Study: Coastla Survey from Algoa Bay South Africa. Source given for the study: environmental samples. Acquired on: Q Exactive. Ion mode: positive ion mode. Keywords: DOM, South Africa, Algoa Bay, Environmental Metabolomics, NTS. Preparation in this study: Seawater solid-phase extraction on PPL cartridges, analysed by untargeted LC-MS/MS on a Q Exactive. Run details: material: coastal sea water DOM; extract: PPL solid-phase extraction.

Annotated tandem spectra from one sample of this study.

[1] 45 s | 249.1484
119.086 [29] [C9H11+]
161.096 [32] [C11H13O+ (C4H8O2 lost)]
175.112 [41] [C12H15O+ (C3H6O2 lost)]
189.090 [38] [C12H13O2+ (C3H8O lost)]
189.127 [42] [C13H17O+ (C2H4O2 lost)]
203.107 [33] [C13H15O2+ (C2H6O lost)]
203.143 [45] [C14H19O+ (CH2O2 lost)]
231.101 [32]
231.137 [64] [C15H19O2+ (H2O lost)]
249.149 [100] [C15H21O3+ precursor]
Composition C15H21O3+; not identified further. Confidence 1.00.

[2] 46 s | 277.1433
157.101 [40] [C12H13+]
171.117 [38] [C13H15+]
193.050 [62] [C10H9O4+ (C6H12 lost)]
199.112 [35] [C14H15O+ (C2H6O3 lost)]
203.106 [44] [C13H15O2+ (C3H6O2 lost)]
217.121 [64]
231.101 [35] [C14H15O3+ (C2H6O lost)]
231.137 [55] [C15H19O2+ (CH2O2 lost)]
259.132 [73] [C16H19O3+ (H2O lost)]
277.145 [100] [C16H21O4+ precursor]
Composition C16H21O4+; not identified further. Confidence 0.99.

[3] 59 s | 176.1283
85.029 [4] [C4H5O2+ (C4H13NO lost)]
97.008 [4]
100.076 [5] [C5H10NO+ (C3H8O2 lost)]
106.992 [8]
117.055 [23] [C5H9O3+ (C3H9N lost)]
125.003 [11]
158.003 [3]
158.118 [4] [C8H16NO2+ (H2O lost)]
159.117 [3]
176.128 [100] [C8H18NO3+ precursor]
Composition C8H18NO3+; not identified further. Confidence 0.94.
Chance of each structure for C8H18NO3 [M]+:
- [(2R)-2-hydroxy-4-methoxy-4-oxobutyl]-trimethylazanium, COC(=O)CC(O)C[N+](C)(C)C 0.30
- other 0.70

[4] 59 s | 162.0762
84.045 [100] [C4H6NO+ (C2H6O3 lost)]
84.960 [2]
85.029 [2]
88.040 [8] [C3H6NO2+ (C3H6O2 lost)]
102.055 [32] [C4H8NO2+ (C2H4O2 lost)]
116.071 [62] [C5H10NO2+ (CH2O2 lost)]
130.050 [32] [C5H8NO3+ (CH4O lost)]
144.066 [3]
145.049 [11] [C6H9O4+ (NH3 lost)]
162.076 [12] [C6H12NO4+ precursor]
C6H12NO4+; most likely C6H11NO4 as [M+H]+. No structure assigned. Confidence 0.96.

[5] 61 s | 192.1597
98.097 [23] [C6H12N+ (C3H10O3 lost)]
102.092 [5] [C5H12NO+ (C4H10O2 lost)]
114.092 [3] [C6H12NO+ (C3H10O2 lost)]
116.107 [13] [C6H14NO+ (C3H8O2 lost)]
128.019 [9]
134.118 [5] [C6H16NO2+ (C3H6O lost)]
156.138 [17] [C9H18NO+ (2 H2O lost)]
160.097 [4]
174.149 [59] [C9H20NO2+ (H2O lost)]
192.159 [100] [C9H22NO3+ precursor]
C9H22NO3+; most likely C9H21NO3 as [M+H]+. No structure assigned. Confidence 0.94.
Chance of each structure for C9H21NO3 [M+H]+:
- Triisopropanolamine, CC(O)CN(CC(C)O)CC(C)O 0.12
- other 0.88

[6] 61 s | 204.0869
84.045 [24] [C4H6NO+]
85.029 [14] [C4H5O2+]
96.045 [12] [C5H6NO+]
98.061 [12] [C5H8NO+]
126.055 [47] [C6H8NO2+ (C2H6O3 lost)]
138.055 [100] [C7H8NO2+ (CH6O3 lost)]
144.066 [33] [C6H10NO3+ (C2H4O2 lost)]
145.050 [5] [C6H9O4+ (C2H5NO lost)]
168.065 [10] [C8H10NO3+ (2 H2O lost)]
186.076 [6] [C8H12NO4+ (H2O lost)]
Composition C8H14NO5+; not identified further. Confidence 1.00.

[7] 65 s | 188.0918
82.066 [14] [C5H8N+]
83.050 [35] [C5H7O+]
84.045 [57] [C4H6NO+]
85.029 [27] [C4H5O2+]
110.060 [26] [C6H8NO+ (C2H6O3 lost)]
111.044 [56] [C6H7O2+ (C2H7NO2 lost)]
126.055 [27] [C6H8NO2+ (C2H6O2 lost)]
128.071 [100] [C6H10NO2+ (C2H4O2 lost)]
170.081 [27] [C8H12NO3+ (H2O lost)]
188.091 [21] [C8H14NO4+ precursor]
Composition C8H14NO4+; not identified further. Confidence 1.00.

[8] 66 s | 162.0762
84.045 [100] [C4H6NO+ (C2H6O3 lost)]
85.065 [3]
88.040 [26] [C3H6NO2+ (C3H6O2 lost)]
102.055 [94] [C4H8NO2+ (C2H4O2 lost)]
116.071 [65] [C5H10NO2+ (CH2O2 lost)]
130.050 [35] [C5H8NO3+ (CH4O lost)]
130.086 [2]
144.065 [2]
145.049 [11] [C6H9O4+ (NH3 lost)]
162.076 [12] [C6H12NO4+ precursor]
C6H12NO4+; most likely C6H11NO4 as [M+H]+. No structure assigned. Confidence 0.96.

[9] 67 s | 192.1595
98.060 [6] [C5H8NO+ (C4H14O2 lost)]
98.097 [15] [C6H12N+ (C3H10O3 lost)]
102.092 [10] [C5H12NO+ (C4H10O2 lost)]
114.055 [6]
116.107 [13] [C6H14NO+ (C3H8O2 lost)]
134.118 [7] [C6H16NO2+ (C3H6O lost)]
156.138 [10] [C9H18NO+ (2 H2O lost)]
160.097 [11]
174.149 [35] [C9H20NO2+ (H2O lost)]
192.159 [100] [C9H22NO3+ precursor]
C9H22NO3+; most likely C9H21NO3 as [M+H]+. No structure assigned. Confidence 0.94.
Chance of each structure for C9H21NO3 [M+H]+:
- Triisopropanolamine, CC(O)CN(CC(C)O)CC(C)O 0.12
- other 0.88

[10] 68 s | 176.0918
84.045 [100] [C4H6NO+ (C3H8O3 lost)]
97.008 [13]
98.060 [13] [C5H8NO+ (C2H6O3 lost)]
102.055 [18] [C4H8NO2+ (C3H6O2 lost)]
106.992 [26]
116.071 [70] [C5H10NO2+ (C2H4O2 lost)]
125.003 [38]
144.065 [45] [C6H10NO3+ (CH4O lost)]
144.102 [12]
158.003 [12]
C7H14NO4+; most likely C7H13NO4 as [M+H]+. No structure assigned. Confidence 0.90.

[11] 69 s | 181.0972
103.039 [7]
109.076 [6] [C6H9N2+ (C3H4O2 lost)]
111.969 [8]
124.076 [24] [C7H10NO+ (C2H3NO lost)]
136.076 [9] [C8H10NO+ (CH3NO lost)]
151.073 [6]
163.050 [6]
163.086 [21] [C9H11N2O+ (H2O lost)]
164.107 [5]
181.097 [100] [C9H13N2O2+ precursor]
Composition C9H13N2O2+; not identified further. Confidence 0.99.

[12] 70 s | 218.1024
84.045 [13] [C4H6NO+]
96.045 [13] [C5H6NO+]
98.061 [12] [C5H8NO+]
99.045 [24] [C5H7O2+]
126.055 [31] [C6H8NO2+ (C3H8O3 lost)]
138.055 [100] [C7H8NO2+ (C2H8O3 lost)]
140.071 [12] [C7H10NO2+ (C2H6O3 lost)]
144.066 [12] [C6H10NO3+ (C3H6O2 lost)]
158.081 [10] [C7H12NO3+ (C2H4O2 lost)]
168.066 [13] [C8H10NO3+ (CH6O2 lost)]
Composition C9H16NO5+; not identified further. Confidence 1.00.

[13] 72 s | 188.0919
83.050 [31] [C5H7O+]
84.045 [62] [C4H6NO+]
85.029 [41] [C4H5O2+]
98.097 [12] [C6H12N+ (C2H2O4 lost)]
110.060 [20] [C6H8NO+ (C2H6O3 lost)]
111.044 [48] [C6H7O2+ (C2H7NO2 lost)]
126.055 [27] [C6H8NO2+ (C2H6O2 lost)]
128.071 [100] [C6H10NO2+ (C2H4O2 lost)]
170.081 [22] [C8H12NO3+ (H2O lost)]
188.091 [18] [C8H14NO4+ precursor]
Composition C8H14NO4+; not identified further. Confidence 1.00.

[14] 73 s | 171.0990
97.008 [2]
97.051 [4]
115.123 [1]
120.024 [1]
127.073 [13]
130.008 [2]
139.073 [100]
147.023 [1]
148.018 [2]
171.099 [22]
C5H11N6O+; most likely C5H10N6O as [M+H]+. No structure assigned. Likely class: Triazines. Confidence 0.99.
Chance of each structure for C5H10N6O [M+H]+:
- 2-N-(methoxymethyl)-1,3,5-triazine-2,4,6-triamine, COCNc1nc(N)nc(N)n1 0.46
- other 0.54

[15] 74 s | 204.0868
84.045 [34] [C4H6NO+]
96.045 [13] [C5H6NO+]
97.029 [5] [C5H5O2+]
98.061 [14] [C5H8NO+]
126.055 [65] [C6H8NO2+ (C2H6O3 lost)]
138.055 [100] [C7H8NO2+ (CH6O3 lost)]
144.066 [37] [C6H10NO3+ (C2H4O2 lost)]
168.066 [12] [C8H10NO3+ (2 H2O lost)]
186.076 [8] [C8H12NO4+ (H2O lost)]
204.085 [6] [C8H14NO5+ precursor]
Composition C8H14NO5+; not identified further. Possibly formed in the source. Confidence 1.00.

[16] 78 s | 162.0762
84.045 [19] [C4H6NO+ (C2H6O3 lost)]
85.065 [10] [C5H9O+ (CH3NO3 lost)]
88.040 [35] [C3H6NO2+ (C3H6O2 lost)]
102.055 [100] [C4H8NO2+ (C2H4O2 lost)]
102.092 [5]
116.071 [12] [C5H10NO2+ (CH2O2 lost)]
120.066 [5] [C4H10NO3+ (C2H2O lost)]
130.050 [8] [C5H8NO3+ (CH4O lost)]
130.086 [5]
162.076 [10] [C6H12NO4+ precursor]
C6H12NO4+; most likely C6H11NO4 as [M+H]+. No structure assigned. Confidence 0.97.

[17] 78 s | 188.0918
83.050 [30] [C5H7O+]
84.045 [79] [C4H6NO+]
85.029 [55] [C4H5O2+]
110.060 [18] [C6H8NO+ (C2H6O3 lost)]
111.044 [61] [C6H7O2+ (C2H7NO2 lost)]
126.055 [26] [C6H8NO2+ (C2H6O2 lost)]
128.071 [100] [C6H10NO2+ (C2H4O2 lost)]
129.055 [13] [C6H9O3+ (C2H5NO lost)]
170.081 [27] [C8H12NO3+ (H2O lost)]
188.091 [21] [C8H14NO4+ precursor]
Composition C8H14NO4+; not identified further. Possibly formed in the source. Confidence 1.00.

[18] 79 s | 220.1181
83.050 [25] [C5H7O+]
84.045 [18] [C4H6NO+]
85.029 [36] [C4H5O2+]
110.060 [18] [C6H8NO+]
111.044 [69] [C6H7O2+]
126.055 [24] [C6H8NO2+ (C3H10O3 lost)]
128.071 [100] [C6H10NO2+ (C3H8O3 lost)]
170.081 [82] [C8H12NO3+ (CH6O2 lost)]
188.092 [23] [C8H14NO4+ (CH4O lost)]
220.118 [31] [C9H18NO5+ precursor]
C9H18NO5+; most likely C9H17NO5 as [M+H]+. No structure assigned. Confidence 0.99.

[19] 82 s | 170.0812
82.066 [20] [C5H8N+ (C3H4O3 lost)]
83.050 [43] [C5H7O+ (C3H5NO2 lost)]
84.045 [18] [C4H6NO+ (C4H6O2 lost)]
110.060 [29] [C6H8NO+ (C2H4O2 lost)]
111.044 [81] [C6H7O2+ (C2H5NO lost)]
123.079 [25]
124.112 [15]
128.056 [21]
128.070 [100] [C6H10NO2+ (C2H2O lost)]
152.070 [15] [C8H10NO2+ (H2O lost)]
Composition C8H12NO3+; not identified further. Possibly formed in the source. Confidence 1.00.

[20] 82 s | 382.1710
84.045 [16] [C4H6NO+]
126.055 [53] [C6H8NO2+]
128.071 [9] [C6H10NO2+]
138.055 [100] [C7H8NO2+]
144.066 [38] [C6H10NO3+]
168.066 [29] [C8H10NO3+]
170.081 [20] [C8H12NO3+]
186.076 [42] [C8H12NO4+]
188.092 [10] [C8H14NO4+]
204.087 [54] [C8H14NO5+]
C15H28NO10+; most likely C15H27NO10 as [M+H]+. No structure assigned. Likely class: Organooxygen compounds. Confidence 0.99.

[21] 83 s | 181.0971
109.076 [12] [C6H9N2+ (C3H4O2 lost)]
111.969 [4]
121.076 [4] [C7H9N2+ (C2H4O2 lost)]
123.092 [4] [C7H11N2+ (C2H2O2 lost)]
124.076 [13] [C7H10NO+ (C2H3NO lost)]
151.073 [5]
153.065 [3] [C7H9N2O2+ (C2H4 lost)]
163.086 [44] [C9H11N2O+ (H2O lost)]
164.107 [3]
181.097 [100] [C9H13N2O2+ precursor]
Composition C9H13N2O2+; not identified further. Confidence 1.00.

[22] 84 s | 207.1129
85.029 [4] [C4H5O2+]
97.029 [6] [C5H5O2+]
120.081 [5] [C8H10N+ (C3H5NO2 lost)]
125.024 [3]
146.060 [3] [C9H8NO+ (C2H7NO lost)]
157.069 [4]
164.049 [9]
179.118 [6] [C10H15N2O+ (CO lost)]
189.103 [17] [C11H13N2O+ (H2O lost)]
207.112 [100] [C11H15N2O2+ precursor]
Composition C11H15N2O2+; not identified further. Confidence 0.99.

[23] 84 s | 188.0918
83.050 [24] [C5H7O+]
84.045 [100] [C4H6NO+]
85.029 [32] [C4H5O2+]
110.060 [13] [C6H8NO+ (C2H6O3 lost)]
111.044 [39] [C6H7O2+ (C2H7NO2 lost)]
126.055 [23] [C6H8NO2+ (C2H6O2 lost)]
128.071 [53] [C6H10NO2+ (C2H4O2 lost)]
129.055 [7] [C6H9O3+ (C2H5NO lost)]
170.081 [19] [C8H12NO3+ (H2O lost)]
188.091 [20] [C8H14NO4+ precursor]
Composition C8H14NO4+; not identified further. Likely class: Organooxygen compounds. Possibly formed in the source. Confidence 1.00.

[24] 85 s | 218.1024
84.045 [40] [C4H6NO+]
85.029 [16] [C4H5O2+]
98.060 [25] [C5H8NO+]
99.044 [100] [C5H7O2+]
126.055 [75] [C6H8NO2+ (C3H8O3 lost)]
138.055 [61] [C7H8NO2+ (C2H8O3 lost)]
140.071 [36] [C7H10NO2+ (C2H6O3 lost)]
147.055 [15]
158.081 [21] [C7H12NO3+ (C2H4O2 lost)]
182.081 [18] [C9H12NO3+ (2 H2O lost)]
Composition C9H16NO5+; not identified further. Confidence 1.00.

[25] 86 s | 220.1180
83.050 [40] [C5H7O+]
84.045 [42] [C4H6NO+]
85.029 [31] [C4H5O2+]
110.060 [24] [C6H8NO+]
111.044 [77] [C6H7O2+]
126.055 [46] [C6H8NO2+ (C3H10O3 lost)]
128.071 [100] [C6H10NO2+ (C3H8O3 lost)]
152.071 [14] [C8H10NO2+ (CH8O3 lost)]
170.081 [99] [C8H12NO3+ (CH6O2 lost)]
188.092 [28] [C8H14NO4+ (CH4O lost)]
C9H18NO5+; most likely C9H17NO5 as [M+H]+. No structure assigned. Confidence 0.99.

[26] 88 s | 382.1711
84.045 [14] [C4H6NO+]
98.060 [10] [C5H8NO+]
111.044 [9] [C6H7O2+]
126.055 [50] [C6H8NO2+]
138.055 [100] [C7H8NO2+]
144.066 [36] [C6H10NO3+]
168.066 [30] [C8H10NO3+]
170.081 [15] [C8H12NO3+]
186.076 [44] [C8H12NO4+]
204.087 [53] [C8H14NO5+]
C15H28NO10+; most likely C15H27NO10 as [M+H]+. No structure assigned. Confidence 0.99.

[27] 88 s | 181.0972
109.076 [11] [C6H9N2+ (C3H4O2 lost)]
111.969 [5]
121.076 [5] [C7H9N2+ (C2H4O2 lost)]
123.092 [3] [C7H11N2+ (C2H2O2 lost)]
124.076 [7] [C7H10NO+ (C2H3NO lost)]
139.086 [4] [C7H11N2O+ (C2H2O lost)]
151.073 [7]
163.086 [44] [C9H11N2O+ (H2O lost)]
164.071 [3] [C9H10NO2+ (NH3 lost)]
181.097 [100] [C9H13N2O2+ precursor]
Composition C9H13N2O2+; not identified further. Confidence 1.00.

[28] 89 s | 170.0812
82.066 [22] [C5H8N+ (C3H4O3 lost)]
83.050 [74] [C5H7O+ (C3H5NO2 lost)]
84.045 [58] [C4H6NO+ (C4H6O2 lost)]
110.060 [42] [C6H8NO+ (C2H4O2 lost)]
111.044 [82] [C6H7O2+ (C2H5NO lost)]
123.079 [26]
124.112 [21]
128.056 [34]
128.070 [100] [C6H10NO2+ (C2H2O lost)]
152.070 [20] [C8H10NO2+ (H2O lost)]
Composition C8H12NO3+; not identified further. Possibly formed in the source. Confidence 1.00.

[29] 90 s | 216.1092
84.056 [7] [C3H6N3+]
125.046 [3]
139.073 [10] [C6H9N3O+•]
140.068 [2]
140.076 [7]
151.073 [5]
152.057 [100] [C5H6N5O+ (C2H8O2 lost)]
154.072 [31] [C5H8N5O+ (C2H6O2 lost)]
184.083 [20] [C6H10N5O2+ (CH4O lost)]
198.148 [2]
C7H14N5O3+; most likely C7H13N5O3 as [M+H]+. No structure assigned. Confidence 0.96.
Chance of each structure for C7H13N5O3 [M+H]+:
- COCNc1nc(O)nc(NCOC)n1 (in silico) 0.14
- other 0.86

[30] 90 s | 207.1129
81.034 [4] [C5H5O+]
85.029 [3] [C4H5O2+]
97.029 [4] [C5H5O2+]
120.081 [4] [C8H10N+ (C3H5NO2 lost)]
146.060 [3] [C9H8NO+ (C2H7NO lost)]
147.117 [3]
161.095 [4]
179.118 [5] [C10H15N2O+ (CO lost)]
189.102 [17] [C11H13N2O+ (H2O lost)]
207.112 [100] [C11H15N2O2+ precursor]
Composition C11H15N2O2+; not identified further. Confidence 0.99.

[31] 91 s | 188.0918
83.050 [23] [C5H7O+]
84.045 [100] [C4H6NO+]
85.029 [22] [C4H5O2+]
86.061 [7] [C4H8NO+]
110.060 [14] [C6H8NO+ (C2H6O3 lost)]
111.044 [31] [C6H7O2+ (C2H7NO2 lost)]
126.055 [31] [C6H8NO2+ (C2H6O2 lost)]
128.071 [41] [C6H10NO2+ (C2H4O2 lost)]
170.081 [18] [C8H12NO3+ (H2O lost)]
188.091 [17] [C8H14NO4+ precursor]
Composition C8H14NO4+; not identified further. Possibly formed in the source. Confidence 1.00.

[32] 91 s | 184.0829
84.057 [10]
98.035 [8] [C3H4N3O+ (C3H6N2O lost)]
124.076 [9]
125.046 [23] [C4H5N4O+ (C2H5NO lost)]
138.128 [8]
151.073 [15]
152.057 [32] [C5H6N5O+ (CH4O lost)]
152.076 [54]
154.072 [100] [C5H8N5O+ (CH2O lost)]
166.122 [7]
Composition C6H10N5O2+; not identified further. Possibly formed in the source. Confidence 0.91.

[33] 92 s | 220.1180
83.050 [38] [C5H7O+]
84.045 [54] [C4H6NO+]
85.029 [25] [C4H5O2+]
110.060 [39] [C6H8NO+]
111.044 [65] [C6H7O2+]
126.055 [57] [C6H8NO2+ (C3H10O3 lost)]
128.071 [100] [C6H10NO2+ (C3H8O3 lost)]
146.081 [28] [C6H12NO3+ (C3H6O2 lost)]
170.081 [96] [C8H12NO3+ (CH6O2 lost)]
188.092 [54] [C8H14NO4+ (CH4O lost)]
C9H18NO5+; most likely C9H17NO5 as [M+H]+. No structure assigned. Likely class: Organooxygen compounds. Confidence 0.99.

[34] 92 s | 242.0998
86.097 [3] [C5H12N+]
101.060 [3] [C5H9O2+]
128.071 [4] [C6H10NO2+]
139.073 [6] [C6H12NaO2+]
182.117 [4]
201.073 [7] [C7H14NaO5+ (C2H3N lost)]
210.124 [3]
224.129 [6]
224.165 [4]
242.100 [100] [C9H17NNaO5+ precursor]
C9H17NNaO5+; most likely C9H17NO5 as [M+Na]+. No structure assigned. This ion alone may not settle the call. Confidence 0.93.

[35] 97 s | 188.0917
83.050 [24] [C5H7O+]
84.045 [100] [C4H6NO+]
85.029 [30] [C4H5O2+]
86.061 [9] [C4H8NO+]
110.060 [16] [C6H8NO+ (C2H6O3 lost)]
111.044 [34] [C6H7O2+ (C2H7NO2 lost)]
126.055 [30] [C6H8NO2+ (C2H6O2 lost)]
128.071 [49] [C6H10NO2+ (C2H4O2 lost)]
170.081 [23] [C8H12NO3+ (H2O lost)]
188.091 [21] [C8H14NO4+ precursor]
Composition C8H14NO4+; not identified further. Possibly formed in the source. Confidence 1.00.

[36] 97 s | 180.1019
85.029 [4] [C4H5O2+ (C6H9N lost)]
110.035 [2]
120.081 [6] [C8H10N+ (C2H4O2 lost)]
121.064 [3] [C8H9O+ (C2H5NO lost)]
122.097 [4] [C8H12N+ (C2H2O2 lost)]
134.096 [10] [C9H12N+ (CH2O2 lost)]
148.076 [22] [C9H10NO+ (CH4O lost)]
152.071 [3] [C8H10NO2+ (C2H4 lost)]
162.091 [38] [C10H12NO+ (H2O lost)]
180.102 [100] [C10H14NO2+ precursor]
Composition C10H14NO2+; not identified further. Confidence 1.00.

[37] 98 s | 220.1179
83.050 [30] [C5H7O+]
84.045 [43] [C4H6NO+]
110.060 [37] [C6H8NO+]
111.044 [52] [C6H7O2+]
126.055 [45] [C6H8NO2+ (C3H10O3 lost)]
128.071 [100] [C6H10NO2+ (C3H8O3 lost)]
146.081 [26] [C6H12NO3+ (C3H6O2 lost)]
152.071 [16] [C8H10NO2+ (CH8O3 lost)]
170.081 [88] [C8H12NO3+ (CH6O2 lost)]
188.092 [48] [C8H14NO4+ (CH4O lost)]
Composition C9H18NO5+; not identified further. Likely class: Organooxygen compounds. Confidence 1.00.

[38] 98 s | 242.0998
86.097 [5] [C5H12N+]
126.092 [4] [C7H12NO+]
128.071 [4] [C6H10NO2+]
139.073 [7] [C6H12NaO2+]
201.034 [5]
201.073 [7] [C7H14NaO5+ (C2H3N lost)]
210.127 [4]
224.090 [4] [C9H15NNaO4+ (H2O lost)]
224.129 [7]
242.100 [100] [C9H17NNaO5+ precursor]
C9H17NNaO5+; most likely C9H17NO5 as [M+Na]+. No structure assigned. This ion alone may not settle the call. Confidence 0.93.
